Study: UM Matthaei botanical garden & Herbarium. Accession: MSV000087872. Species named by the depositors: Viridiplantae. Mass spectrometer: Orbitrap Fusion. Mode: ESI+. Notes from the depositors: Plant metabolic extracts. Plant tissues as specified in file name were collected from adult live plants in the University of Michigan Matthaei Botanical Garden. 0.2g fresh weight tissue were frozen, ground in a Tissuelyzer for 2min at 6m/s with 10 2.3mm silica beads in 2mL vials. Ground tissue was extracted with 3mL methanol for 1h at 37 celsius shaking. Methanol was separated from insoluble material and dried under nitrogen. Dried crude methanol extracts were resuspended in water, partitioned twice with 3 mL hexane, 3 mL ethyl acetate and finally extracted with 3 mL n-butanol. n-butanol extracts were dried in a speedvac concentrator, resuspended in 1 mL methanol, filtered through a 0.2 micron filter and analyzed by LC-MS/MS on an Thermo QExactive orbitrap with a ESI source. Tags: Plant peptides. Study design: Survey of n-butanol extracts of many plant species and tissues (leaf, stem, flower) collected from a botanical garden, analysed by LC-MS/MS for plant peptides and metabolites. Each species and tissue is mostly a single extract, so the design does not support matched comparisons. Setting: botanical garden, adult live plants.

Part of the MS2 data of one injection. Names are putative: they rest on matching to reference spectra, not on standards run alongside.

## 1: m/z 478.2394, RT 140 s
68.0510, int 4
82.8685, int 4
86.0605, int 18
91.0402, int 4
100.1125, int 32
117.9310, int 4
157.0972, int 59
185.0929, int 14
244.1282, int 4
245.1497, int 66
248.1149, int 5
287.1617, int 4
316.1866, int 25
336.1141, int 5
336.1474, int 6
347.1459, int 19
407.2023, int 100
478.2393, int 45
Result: Likely formula C20H35N3O10 ([M+H]+, ion C20H36N3O10+).
Peaks:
  m/z 86.0605 C4H8NO+
  m/z 100.1125 C6H14N+
  m/z 157.0972 C7H13N2O2+
  m/z 185.0929 C8H13N2O3+
  m/z 245.1497 C11H21N2O4+
  m/z 316.1866 C14H26N3O5+ (C6H10O5 lost)
  m/z 347.1459 C14H23N2O8+ (C6H13NO2 lost)
  m/z 407.2023 C17H31N2O9+ (C3H5NO lost)
  m/z 478.2393 precursor

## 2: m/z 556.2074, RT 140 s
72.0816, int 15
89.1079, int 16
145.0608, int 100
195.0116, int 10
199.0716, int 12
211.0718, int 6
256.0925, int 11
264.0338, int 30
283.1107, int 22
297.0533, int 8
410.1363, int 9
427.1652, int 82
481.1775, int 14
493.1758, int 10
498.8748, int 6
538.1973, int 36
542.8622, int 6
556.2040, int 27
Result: Likely formula C23H33N5O9S ([M+H]+, ion C23H34N5O9S+).
Peaks:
  m/z 72.0816 C4H10N+
  m/z 89.1079 C4H13N2+
  m/z 145.0608 C5H9N2O3+
  m/z 195.0116 C9H7O3S+
  m/z 199.0716 C8H11N2O4+
  m/z 211.0718 C9H11N2O4+
  m/z 256.0925 C10H14N3O5+
  m/z 410.1363 C21H20N3O6+ (C2H14N2O3S lost)
  m/z 427.1652 C18H27N4O6S+ (C5H7NO3 lost)
  m/z 493.1758 C22H29N4O7S+ (CH5NO2 lost)
  m/z 538.1973 C23H32N5O8S+ (H2O lost)
  m/z 556.2040 precursor

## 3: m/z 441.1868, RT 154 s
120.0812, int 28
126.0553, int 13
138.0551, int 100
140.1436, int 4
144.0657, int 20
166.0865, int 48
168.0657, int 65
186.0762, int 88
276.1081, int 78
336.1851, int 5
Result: Likely formula C20H28N2O9 ([M+H]+, ion C20H29N2O9+).
Peaks:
  m/z 120.0812 C8H10N+
  m/z 126.0553 C6H8NO2+
  m/z 138.0551 C7H8NO2+
  m/z 140.1436 C9H18N+
  m/z 144.0657 C6H10NO3+
  m/z 166.0865 C9H12NO2+
  m/z 168.0657 C8H10NO3+
  m/z 186.0762 C8H12NO4+
  m/z 276.1081 C11H18NO7+ (C9H11NO2 lost)

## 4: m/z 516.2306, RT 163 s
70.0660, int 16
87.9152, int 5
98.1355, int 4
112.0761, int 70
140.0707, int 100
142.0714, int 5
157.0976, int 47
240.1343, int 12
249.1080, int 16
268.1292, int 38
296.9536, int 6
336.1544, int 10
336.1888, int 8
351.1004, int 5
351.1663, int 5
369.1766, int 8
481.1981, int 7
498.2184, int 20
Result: Likely formula C21H33N5O10 ([M+H]+, ion C21H34N5O10+). Class: Polypeptides.
Possible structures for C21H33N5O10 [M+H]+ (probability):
  CC(=O)N1CCCC1C(=O)NC(CCC(N)=O)C(=O)NC(C(=O)NC(CCC(=O)O)C(=O)O)C(C)O (in silico) (0.19)
  none of these (0.81)
Peaks:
  m/z 70.0660 C4H8N+
  m/z 112.0761 C6H10NO+
  m/z 140.0707 C7H10NO2+
  m/z 157.0976 C7H13N2O2+
  m/z 240.1343 C11H18N3O3+
  m/z 249.1080 C9H17N2O6+
  m/z 268.1292 C12H18N3O4+
  m/z 336.1888 C12H26N5O6+ (C9H8O4 lost)
  m/z 498.2184 C21H32N5O9+ (H2O lost)

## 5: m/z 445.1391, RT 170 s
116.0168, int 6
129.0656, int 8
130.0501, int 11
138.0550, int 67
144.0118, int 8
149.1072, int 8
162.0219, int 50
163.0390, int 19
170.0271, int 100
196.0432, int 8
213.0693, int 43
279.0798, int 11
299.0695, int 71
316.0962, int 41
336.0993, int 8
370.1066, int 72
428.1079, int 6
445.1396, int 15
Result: Likely formula C17H24N4O8S ([M+H]+, ion C17H25N4O8S+). Class: Carboxylic acids and derivatives.
Possible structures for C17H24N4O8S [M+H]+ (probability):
  NC(CCC(=O)NC(CSCCCN1C(=O)C=CC1=O)C(=O)NCC(=O)O)C(=O)O (in silico) (0.15)
  CC1=CC(=O)N(CCSCC(NC(=O)CCC(N)C(=O)O)C(=O)NCC(=O)O)C1=O (in silico) (0.03)
  none of these (0.82)
Peaks:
  m/z 116.0168 C4H6NOS+
  m/z 129.0656 C5H9N2O2+
  m/z 130.0501 C5H8NO3+
  m/z 138.0550 C7H8NO2+
  m/z 144.0118 C5H6NO2S+
  m/z 149.1072 C9H13N2+
  m/z 162.0219 C5H8NO3S+
  m/z 163.0390 C9H7O3+
  m/z 170.0271 C7H8NO2S+
  m/z 196.0432 C9H10NO2S+
  m/z 279.0798 C13H15N2O3S+ (C4H10N2O5 lost)
  m/z 299.0695 C12H15N2O5S+ (C5H10N2O3 lost)
  m/z 316.0962 C12H18N3O5S+ (C5H7NO3 lost)
  m/z 370.1066 C15H20N3O6S+ (C2H5NO2 lost)
  m/z 445.1396 precursor

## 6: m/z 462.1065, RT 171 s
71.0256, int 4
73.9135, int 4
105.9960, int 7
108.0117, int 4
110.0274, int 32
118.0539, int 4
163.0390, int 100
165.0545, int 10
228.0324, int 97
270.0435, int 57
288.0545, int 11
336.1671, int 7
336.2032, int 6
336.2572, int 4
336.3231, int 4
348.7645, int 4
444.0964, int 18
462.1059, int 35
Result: Likely formula C18H23NO11S ([M+H]+, ion C18H24NO11S+).
Peaks:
  m/z 105.9960 C2H4NO2S+
  m/z 108.0117 C2H6NO2S+
  m/z 110.0274 C2H8NO2S+
  m/z 163.0390 C9H7O3+
  m/z 165.0545 C9H9O3+
  m/z 228.0324 C9H10NO4S+
  m/z 270.0435 C11H12NO5S+ (C7H12O6 lost)
  m/z 288.0545 C11H14NO6S+ (C7H10O5 lost)
  m/z 444.0964 C18H22NO10S+ (H2O lost)
  m/z 462.1059 precursor

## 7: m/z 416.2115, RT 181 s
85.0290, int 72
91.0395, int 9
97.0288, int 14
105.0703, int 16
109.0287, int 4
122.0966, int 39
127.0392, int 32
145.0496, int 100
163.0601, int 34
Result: Composition C16H34NO11+; not identified further.
Peaks:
  m/z 85.0290 C4H5O2+
  m/z 91.0395 C3H7O3+
  m/z 97.0288 C5H5O2+
  m/z 105.0703 C8H9+
  m/z 109.0287 C6H5O2+
  m/z 127.0392 C6H7O3+
  m/z 145.0496 C6H9O4+
  m/z 163.0601 C6H11O5+

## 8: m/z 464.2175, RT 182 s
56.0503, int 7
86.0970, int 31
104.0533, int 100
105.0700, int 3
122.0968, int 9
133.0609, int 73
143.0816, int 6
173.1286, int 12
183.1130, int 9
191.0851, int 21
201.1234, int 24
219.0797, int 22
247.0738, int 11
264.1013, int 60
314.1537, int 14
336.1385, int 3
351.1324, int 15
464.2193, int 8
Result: Likely formula C18H33N5O7S ([M+H]+, ion C18H34N5O7S+). Class: Polypeptides.
Possible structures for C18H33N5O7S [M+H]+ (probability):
  CCC(C)C(N)C(=O)NC(CO)C(=O)NC(CCSC)C(=O)NC(CC(N)=O)C(=O)O (in silico) (0.13)
  none of these (0.87)
Peaks:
  m/z 56.0503 C3H6N+
  m/z 86.0970 C5H12N+
  m/z 104.0533 C4H10NS+
  m/z 122.0968 C8H12N+
  m/z 133.0609 C4H9N2O3+
  m/z 143.0816 C6H11N2O2+
  m/z 173.1286 C8H17N2O2+
  m/z 183.1130 C9H15N2O2+
  m/z 201.1234 C9H17N2O3+
  m/z 264.1013 C9H18N3O4S+
  m/z 314.1537 C14H24N3O3S+ (C4H10N2O4 lost)
  m/z 351.1324 C12H23N4O6S+ (C6H11NO lost)
  m/z 464.2193 precursor

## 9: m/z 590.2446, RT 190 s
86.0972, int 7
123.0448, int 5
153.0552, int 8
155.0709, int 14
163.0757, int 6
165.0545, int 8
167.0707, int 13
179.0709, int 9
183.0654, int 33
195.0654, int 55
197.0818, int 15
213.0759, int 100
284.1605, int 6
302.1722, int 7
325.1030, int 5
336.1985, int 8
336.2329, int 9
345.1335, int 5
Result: Likely formula C26H36O14 ([M+NH4]+, ion C26H40NO14+). Class: Lignan glycosides.
Peaks:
  m/z 123.0448 C7H7O2+
  m/z 153.0552 C8H9O3+
  m/z 155.0709 C8H11O3+
  m/z 163.0757 C10H11O2+
  m/z 165.0545 C9H9O3+
  m/z 167.0707 C9H11O3+
  m/z 179.0709 C10H11O3+
  m/z 183.0654 C9H11O4+
  m/z 195.0654 C10H11O4+
  m/z 197.0818 C10H13O4+
  m/z 213.0759 C10H13O5+
  m/z 336.2329 C23H30NO+

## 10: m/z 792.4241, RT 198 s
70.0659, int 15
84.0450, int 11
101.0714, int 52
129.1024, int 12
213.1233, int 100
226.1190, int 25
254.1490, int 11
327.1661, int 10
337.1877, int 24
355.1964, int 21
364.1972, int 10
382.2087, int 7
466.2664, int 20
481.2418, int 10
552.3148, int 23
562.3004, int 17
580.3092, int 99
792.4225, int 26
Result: Likely formula C36H57N9O11 ([M+H]+, ion C36H58N9O11+).
Peaks:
  m/z 70.0659 C4H8N+
  m/z 84.0450 C4H6NO+
  m/z 101.0714 C4H9N2O+
  m/z 129.1024 C6H13N2O+
  m/z 213.1233 C10H17N2O3+
  m/z 226.1190 C10H16N3O3+
  m/z 254.1490 C10H18N6O2+•
  m/z 355.1964 C15H31O9+
  m/z 481.2418 C21H33N6O7+
  m/z 580.3092 C26H42N7O8+
  m/z 792.4225 precursor

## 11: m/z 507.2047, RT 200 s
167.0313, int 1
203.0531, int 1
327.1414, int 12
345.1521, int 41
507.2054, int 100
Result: Likely formula C20H36O13 ([M+Na]+, ion C20H36NaO13+).
Peaks:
  m/z 327.1414 C14H24NaO7+ (C6H12O6 lost)
  m/z 345.1521 C14H26NaO8+ (C6H10O5 lost)
  m/z 507.2054 precursor

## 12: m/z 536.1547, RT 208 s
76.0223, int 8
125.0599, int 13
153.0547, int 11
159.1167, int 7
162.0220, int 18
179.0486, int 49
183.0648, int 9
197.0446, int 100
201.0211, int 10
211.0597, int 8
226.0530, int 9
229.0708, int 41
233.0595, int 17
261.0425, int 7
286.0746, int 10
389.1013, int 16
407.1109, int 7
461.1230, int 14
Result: Likely formula C20H29N3O12S ([M+H]+, ion C20H30N3O12S+). Class: Carboxylic acids and derivatives.
Peaks:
  m/z 76.0223 C2H6NS+
  m/z 125.0599 C7H9O2+
  m/z 153.0547 C8H9O3+
  m/z 159.1167 C12H15+
  m/z 162.0220 C5H8NO3S+
  m/z 183.0648 C9H11O4+
  m/z 197.0446 C9H9O5+
  m/z 211.0597 C10H11O5+
  m/z 226.0530 C10H12NO3S+
  m/z 229.0708 C10H13O6+
  m/z 261.0425 C10H13O6S+
  m/z 286.0746 C12H16NO5S+
  m/z 389.1013 C15H21N2O8S+ (C5H9NO4 lost)
  m/z 407.1109 C15H23N2O9S+ (C5H7NO3 lost)
  m/z 461.1230 C18H25N2O10S+ (C2H5NO2 lost)

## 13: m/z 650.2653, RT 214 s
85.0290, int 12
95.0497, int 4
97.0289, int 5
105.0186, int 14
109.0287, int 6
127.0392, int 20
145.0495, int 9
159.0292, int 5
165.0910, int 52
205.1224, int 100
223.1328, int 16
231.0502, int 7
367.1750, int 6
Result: Likely formula C28H40O16 ([M+NH4]+, ion C28H44NO16+).
Peaks:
  m/z 85.0290 C4H5O2+
  m/z 97.0289 C5H5O2+
  m/z 105.0186 C3H5O4+
  m/z 109.0287 C6H5O2+
  m/z 127.0392 C6H7O3+
  m/z 145.0495 C6H9O4+
  m/z 159.0292 C6H7O5+
  m/z 165.0910 C10H13O2+
  m/z 205.1224 C13H17O2+
  m/z 223.1328 C13H19O3+
  m/z 231.0502 C9H11O7+
  m/z 367.1750 C19H27O7+

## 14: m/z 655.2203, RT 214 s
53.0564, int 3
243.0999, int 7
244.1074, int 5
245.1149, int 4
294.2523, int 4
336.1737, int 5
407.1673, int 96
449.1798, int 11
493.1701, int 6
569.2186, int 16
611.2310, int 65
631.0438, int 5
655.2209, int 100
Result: Likely formula C28H40O16 ([M+Na]+, ion C28H40NaO16+).
Peaks:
  m/z 243.0999 C13H16NaO3+
  m/z 245.1149 C13H18NaO3+
  m/z 407.1673 C19H28NaO8+
  m/z 611.2310 C27H40NaO14+ (CO2 lost)
  m/z 655.2209 precursor

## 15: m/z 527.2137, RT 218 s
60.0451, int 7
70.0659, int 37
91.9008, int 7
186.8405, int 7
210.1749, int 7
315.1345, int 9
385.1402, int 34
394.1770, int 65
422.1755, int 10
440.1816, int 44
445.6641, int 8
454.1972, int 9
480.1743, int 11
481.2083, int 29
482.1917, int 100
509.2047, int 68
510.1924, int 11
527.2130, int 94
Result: Composition C26H31N4O8+; not identified further. Class: Carboxylic acids and derivatives.
Possible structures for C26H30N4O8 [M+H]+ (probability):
  NC1Cc2ccc(O)c(c2)Oc2ccc(cc2)CC(C(=O)O)NC(=O)C2CCCN2C(=O)C(CO)NC1=O (in silico) (0.08)
  CC(=O)NC1Cc2ccc(O)c(c2)Oc2ccc(cc2)CC(C(=O)O)NC(=O)C(CCCNC=O)NC1=O (in silico) (0.03)
  none of these (0.89)
Peaks:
  m/z 60.0451 C2H6NO+
  m/z 70.0659 C4H8N+
  m/z 315.1345 C17H19N2O4+
  m/z 385.1402 C20H21N2O6+ (C6H10N2O2 lost)
  m/z 394.1770 C22H24N3O4+ (C4H7NO4 lost)
  m/z 440.1816 C23H26N3O6+ (C3H5NO2 lost)
  m/z 454.1972 C24H28N3O6+ (C2H3NO2 lost)
  m/z 481.2083 C25H29N4O6+ (CH2O2 lost)
  m/z 482.1917 C25H28N3O7+ (CH3NO lost)
  m/z 509.2047 C26H29N4O7+ (H2O lost)
  m/z 527.2130 precursor

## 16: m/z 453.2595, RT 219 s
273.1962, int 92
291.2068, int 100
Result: Likely formula C23H36N2O7 ([M+H]+, ion C23H37N2O7+). Class: Fatty Acyls.
Possible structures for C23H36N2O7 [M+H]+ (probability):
  CC(CCCCCC(=O)N1CCCC1c1cccnc1)OC1OC(CO)C(O)C(O)C1O (in silico) (0.15)
  CCCCCC(CC(=O)N1CCCC1c1cccnc1)OC1OC(CO)C(O)C(O)C1O (in silico) (0.05)
  none of these (0.80)
Peaks:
  m/z 273.1962 C17H25N2O+ (C6H12O6 lost)
  m/z 291.2068 C17H27N2O2+ (C6H10O5 lost)

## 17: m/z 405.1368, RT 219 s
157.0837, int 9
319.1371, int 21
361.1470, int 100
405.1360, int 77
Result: Likely formula C15H26O11 ([M+Na]+, ion C15H26NaO11+).
Peaks:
  m/z 157.0837 C6H14NaO3+
  m/z 319.1371 C12H24NaO8+ (C3H2O3 lost)
  m/z 361.1470 C14H26NaO9+ (CO2 lost)
  m/z 405.1360 precursor

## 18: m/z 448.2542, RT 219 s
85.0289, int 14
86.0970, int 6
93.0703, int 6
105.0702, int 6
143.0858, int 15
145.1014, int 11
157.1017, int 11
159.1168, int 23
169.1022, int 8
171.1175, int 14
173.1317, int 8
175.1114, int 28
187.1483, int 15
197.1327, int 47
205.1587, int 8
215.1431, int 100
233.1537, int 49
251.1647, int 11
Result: Likely formula C21H34O9 ([M+NH4]+, ion C21H38NO9+).
Peaks:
  m/z 85.0289 C4H5O2+
  m/z 93.0703 C7H9+
  m/z 105.0702 C8H9+
  m/z 143.0858 C11H11+
  m/z 145.1014 C11H13+
  m/z 157.1017 C12H13+
  m/z 159.1168 C12H15+
  m/z 169.1022 C13H13+
  m/z 171.1175 C13H15+
  m/z 173.1317 C13H17+
  m/z 175.1114 C12H15O+
  m/z 187.1483 C14H19+
  m/z 197.1327 C15H17+
  m/z 205.1587 C14H21O+
  m/z 215.1431 C15H19O+
  m/z 233.1537 C15H21O2+
  m/z 251.1647 C15H23O3+ (C6H15NO6 lost)

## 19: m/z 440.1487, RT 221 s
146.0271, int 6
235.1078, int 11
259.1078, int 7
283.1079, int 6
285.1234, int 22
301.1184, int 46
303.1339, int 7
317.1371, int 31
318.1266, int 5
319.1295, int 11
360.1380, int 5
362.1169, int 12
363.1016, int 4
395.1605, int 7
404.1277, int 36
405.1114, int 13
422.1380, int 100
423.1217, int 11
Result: Likely formula C19H25N3O7S ([M+H]+, ion C19H26N3O7S+).
Peaks:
  m/z 146.0271 C5H8NO2S+
  m/z 235.1078 C12H15N2O3+
  m/z 259.1078 C14H15N2O3+ (C5H11NO4S lost)
  m/z 283.1079 C16H15N2O3+ (C3H11NO4S lost)
  m/z 285.1234 C16H17N2O3+ (C3H9NO4S lost)
  m/z 301.1184 C16H17N2O4+ (C3H9NO3S lost)
  m/z 303.1339 C16H19N2O4+ (C3H7NO3S lost)
  m/z 317.1371 C16H19N3O4+•
  m/z 318.1266 C16H20N3O2S+ (C3H6O5 lost)
  m/z 319.1295 C16H19N2O5+ (C3H7NO2S lost)
  m/z 360.1380 C18H22N3O3S+ (CH4O4 lost)
  m/z 362.1169 C17H20N3O4S+ (C2H6O3 lost)
  m/z 404.1277 C19H22N3O5S+ (2 H2O lost)
  m/z 405.1114 C19H21N2O6S+ (H2O + NH3 lost)
  m/z 422.1380 C19H24N3O6S+ (H2O lost)
  m/z 423.1217 C19H23N2O7S+ (NH3 lost)

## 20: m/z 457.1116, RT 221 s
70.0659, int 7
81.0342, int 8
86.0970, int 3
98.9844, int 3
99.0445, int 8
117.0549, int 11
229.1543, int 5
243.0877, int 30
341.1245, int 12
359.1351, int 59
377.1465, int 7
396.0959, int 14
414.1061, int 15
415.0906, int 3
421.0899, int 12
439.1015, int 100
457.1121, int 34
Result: Level 2: flavin mononucleotide | C17H21N4O9P | [M+H]+ | Cc1cc2nc3c(=O)[nH]c(=O)nc-3n(CC(O)C(O)C(O)COP(=O)(O)O)c2cc1C A positional isomer or stereoisomer could give the same spectrum. Class: Nucleosides, nucleotides, and analogues > Flavin nucleotides.
Peaks:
  m/z 70.0659 C4H8N+
  m/z 81.0342 C5H5O+
  m/z 98.9844 H4O4P+
  m/z 99.0445 C5H7O2+
  m/z 117.0549 C5H9O3+
  m/z 243.0877 C12H11N4O2+
  m/z 359.1351 C17H19N4O5+ (H3PO4 lost)
  m/z 377.1465 C17H21N4O6+ (HPO3 lost)
  m/z 396.0959 C16H19N3O7P+ (CH3NO2 lost)
  m/z 414.1061 C16H21N3O8P+ (HNCO lost)
  m/z 421.0899 C17H18N4O7P+ (2 H2O lost)
  m/z 439.1015 C17H20N4O8P+ (H2O lost)
  m/z 457.1121 precursor

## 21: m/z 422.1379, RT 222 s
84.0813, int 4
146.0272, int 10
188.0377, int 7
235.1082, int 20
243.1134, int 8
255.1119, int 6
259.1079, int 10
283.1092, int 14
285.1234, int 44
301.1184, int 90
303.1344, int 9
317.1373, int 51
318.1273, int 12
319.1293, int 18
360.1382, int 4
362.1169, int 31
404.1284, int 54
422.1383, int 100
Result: Composition C19H24N3O6S+; not identified further. Class: Carboxylic acids and derivatives.
Peaks:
  m/z 84.0813 C5H10N+
  m/z 146.0272 C5H8NO2S+
  m/z 188.0377 C7H10NO3S+
  m/z 235.1082 C12H15N2O3+ (C7H9NO3S lost)
  m/z 243.1134 C14H15N2O2+ (C5H9NO4S lost)
  m/z 259.1079 C14H15N2O3+ (C5H9NO3S lost)
  m/z 285.1234 C16H17N2O3+ (C3H7NO3S lost)
  m/z 301.1184 C16H17N2O4+ (C3H7NO2S lost)
  m/z 303.1344 C16H19N2O4+ (C3H5NO2S lost)
  m/z 317.1373 C16H19N3O4+•
  m/z 318.1273 C16H20N3O2S+ (C3H4O4 lost)
  m/z 319.1293 C16H19N2O5+ (C3H5NOS lost)
  m/z 360.1382 C18H22N3O3S+ (CH2O3 lost)
  m/z 362.1169 C17H20N3O4S+ (C2H4O2 lost)
  m/z 404.1284 C19H22N3O5S+ (H2O lost)
  m/z 422.1383 precursor

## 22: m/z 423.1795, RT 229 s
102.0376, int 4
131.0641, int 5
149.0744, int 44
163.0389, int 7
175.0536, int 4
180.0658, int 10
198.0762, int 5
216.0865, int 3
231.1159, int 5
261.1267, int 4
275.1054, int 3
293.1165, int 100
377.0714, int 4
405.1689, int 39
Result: Likely formula C17H30N2O8S ([M+H]+, ion C17H31N2O8S+).
Possible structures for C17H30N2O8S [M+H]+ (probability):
  CC(C)(CO)C(O)C(=O)NCCC(=O)NCCSC(=O)CC(O)CCC(=O)O (0.11)
  CC(O)(CC(=O)O)CC(=O)SCCNC(=O)CCNC(=O)C(O)C(C)(C)CO (in silico) (0.05)
  none of these (0.84)
Peaks:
  m/z 131.0641 C5H11N2S+
  m/z 149.0744 C5H13N2OS+
  m/z 163.0389 C9H7O3+
  m/z 180.0658 C9H10NO3+
  m/z 198.0762 C9H12NO4+
  m/z 231.1159 C10H19N2O2S+ (C7H12O6 lost)
  m/z 293.1165 C11H21N2O5S+ (C6H10O3 lost)
  m/z 405.1689 C17H29N2O7S+ (H2O lost)

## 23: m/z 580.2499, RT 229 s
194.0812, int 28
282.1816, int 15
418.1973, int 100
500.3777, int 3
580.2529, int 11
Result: Likely formula C27H37N3O11 ([M+H]+, ion C27H38N3O11+).
Peaks:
  m/z 194.0812 C10H12NO3+
  m/z 282.1816 C14H24N3O3+
  m/z 418.1973 C21H28N3O6+ (C6H10O5 lost)
  m/z 580.2529 precursor

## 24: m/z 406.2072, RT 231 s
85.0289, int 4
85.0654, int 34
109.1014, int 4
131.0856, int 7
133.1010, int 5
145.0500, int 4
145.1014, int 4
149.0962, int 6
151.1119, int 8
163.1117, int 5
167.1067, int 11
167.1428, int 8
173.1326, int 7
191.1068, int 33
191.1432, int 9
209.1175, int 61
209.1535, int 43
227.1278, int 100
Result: Likely formula C18H28O9 ([M+NH4]+, ion C18H32NO9+). Class: Fatty Acyls.
Peaks:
  m/z 85.0289 C4H5O2+
  m/z 85.0654 C5H9O+
  m/z 109.1014 C8H13+
  m/z 131.0856 C10H11+
  m/z 133.1010 C10H13+
  m/z 145.1014 C11H13+
  m/z 149.0962 C10H13O+
  m/z 151.1119 C10H15O+
  m/z 163.1117 C11H15O+
  m/z 167.1067 C10H15O2+
  m/z 167.1428 C11H19O+
  m/z 173.1326 C13H17+
  m/z 191.1068 C12H15O2+
  m/z 191.1432 C13H19O+
  m/z 209.1175 C12H17O3+ (C6H15NO6 lost)
  m/z 209.1535 C13H21O2+ (C5H11NO7 lost)
  m/z 227.1278 C12H19O4+ (C6H13NO5 lost)

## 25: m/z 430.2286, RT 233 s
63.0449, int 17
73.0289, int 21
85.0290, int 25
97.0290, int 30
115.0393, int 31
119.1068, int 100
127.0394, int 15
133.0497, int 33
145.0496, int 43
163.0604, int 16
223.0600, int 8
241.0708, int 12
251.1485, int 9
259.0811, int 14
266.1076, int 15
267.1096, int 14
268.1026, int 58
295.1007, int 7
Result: Composition C17H36NO11+; not identified further. Class: Fatty Acyls.
Peaks:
  m/z 63.0449 C2H7O2+
  m/z 73.0289 C3H5O2+
  m/z 85.0290 C4H5O2+
  m/z 97.0290 C5H5O2+
  m/z 115.0393 C5H7O3+
  m/z 119.1068 C6H15O2+
  m/z 127.0394 C6H7O3+
  m/z 133.0497 C5H9O4+
  m/z 145.0496 C6H9O4+
  m/z 163.0604 C6H11O5+
  m/z 223.0600 C11H11O5+
  m/z 251.1485 C11H23O6+ (C6H13NO5 lost)
  m/z 268.1026 C9H18NO8+ (C8H18O3 lost)

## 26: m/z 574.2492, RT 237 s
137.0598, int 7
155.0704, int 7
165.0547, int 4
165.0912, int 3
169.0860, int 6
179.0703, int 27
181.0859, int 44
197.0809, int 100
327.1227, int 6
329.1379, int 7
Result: Likely formula C26H36O13 ([M+NH4]+, ion C26H40NO13+).
Peaks:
  m/z 137.0598 C8H9O2+
  m/z 155.0704 C8H11O3+
  m/z 165.0547 C9H9O3+
  m/z 169.0860 C9H13O3+
  m/z 179.0703 C10H11O3+
  m/z 181.0859 C10H13O3+
  m/z 197.0809 C10H13O4+

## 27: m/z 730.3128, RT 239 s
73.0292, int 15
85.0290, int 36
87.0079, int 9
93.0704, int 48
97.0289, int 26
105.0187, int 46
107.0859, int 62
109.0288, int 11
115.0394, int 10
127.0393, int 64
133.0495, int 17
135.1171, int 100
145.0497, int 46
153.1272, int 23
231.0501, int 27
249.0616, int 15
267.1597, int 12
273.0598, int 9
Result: Likely formula C30H48O19 ([M+NH4]+, ion C30H52NO19+).
Peaks:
  m/z 73.0292 C3H5O2+
  m/z 85.0290 C4H5O2+
  m/z 87.0079 C3H3O3+
  m/z 93.0704 C7H9+
  m/z 97.0289 C5H5O2+
  m/z 105.0187 C3H5O4+
  m/z 107.0859 C8H11+
  m/z 109.0288 C6H5O2+
  m/z 115.0394 C5H7O3+
  m/z 127.0393 C6H7O3+
  m/z 133.0495 C5H9O4+
  m/z 135.1171 C10H15+
  m/z 145.0497 C6H9O4+
  m/z 153.1272 C10H17O+
  m/z 231.0501 C9H11O7+
  m/z 249.0616 C9H13O8+
  m/z 267.1597 C15H23O4+
  m/z 273.0598 C11H13O8+

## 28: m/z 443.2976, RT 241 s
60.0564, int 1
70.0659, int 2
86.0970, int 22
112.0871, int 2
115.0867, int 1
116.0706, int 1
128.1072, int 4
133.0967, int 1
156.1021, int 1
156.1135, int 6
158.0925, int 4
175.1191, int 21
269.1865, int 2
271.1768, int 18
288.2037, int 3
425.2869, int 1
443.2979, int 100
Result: Likely formula C20H38N6O5 ([M+H]+, ion C20H39N6O5+).
Possible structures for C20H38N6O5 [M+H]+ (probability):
  Leupeptin acid, CC(=O)NC(CC(C)C)C(=O)NC(CC(C)C)C(=O)NC(CCCN=C(N)N)C(=O)O (0.30)
  none of these (0.70)
Peaks:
  m/z 70.0659 C4H8N+
  m/z 86.0970 C5H12N+
  m/z 112.0871 C5H10N3+
  m/z 115.0867 C5H11N2O+
  m/z 116.0706 C5H10NO2+
  m/z 128.1072 C7H14NO+
  m/z 156.1021 C8H14NO2+
  m/z 156.1135 C7H14N3O+
  m/z 158.0925 C6H12N3O2+
  m/z 175.1191 C6H15N4O2+
  m/z 269.1865 C14H25N2O3+ (C6H14N4O2 lost)
  m/z 271.1768 C12H23N4O3+ (C8H16N2O2 lost)
  m/z 288.2037 C12H26N5O3+ (C8H13NO2 lost)
  m/z 425.2869 C20H37N6O4+ (H2O lost)
  m/z 443.2979 precursor

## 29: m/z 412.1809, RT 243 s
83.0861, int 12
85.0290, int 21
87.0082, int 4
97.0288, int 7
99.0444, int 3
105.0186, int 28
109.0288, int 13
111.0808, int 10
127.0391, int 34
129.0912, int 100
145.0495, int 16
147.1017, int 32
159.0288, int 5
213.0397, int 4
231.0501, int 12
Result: Likely formula C16H26O11 ([M+NH4]+, ion C16H30NO11+).
Peaks:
  m/z 83.0861 C6H11+
  m/z 85.0290 C4H5O2+
  m/z 87.0082 C3H3O3+
  m/z 97.0288 C5H5O2+
  m/z 105.0186 C3H5O4+
  m/z 109.0288 C6H5O2+
  m/z 111.0808 C7H11O+
  m/z 127.0391 C6H7O3+
  m/z 129.0912 C7H13O2+
  m/z 145.0495 C6H9O4+
  m/z 147.1017 C7H15O3+
  m/z 159.0288 C6H7O5+
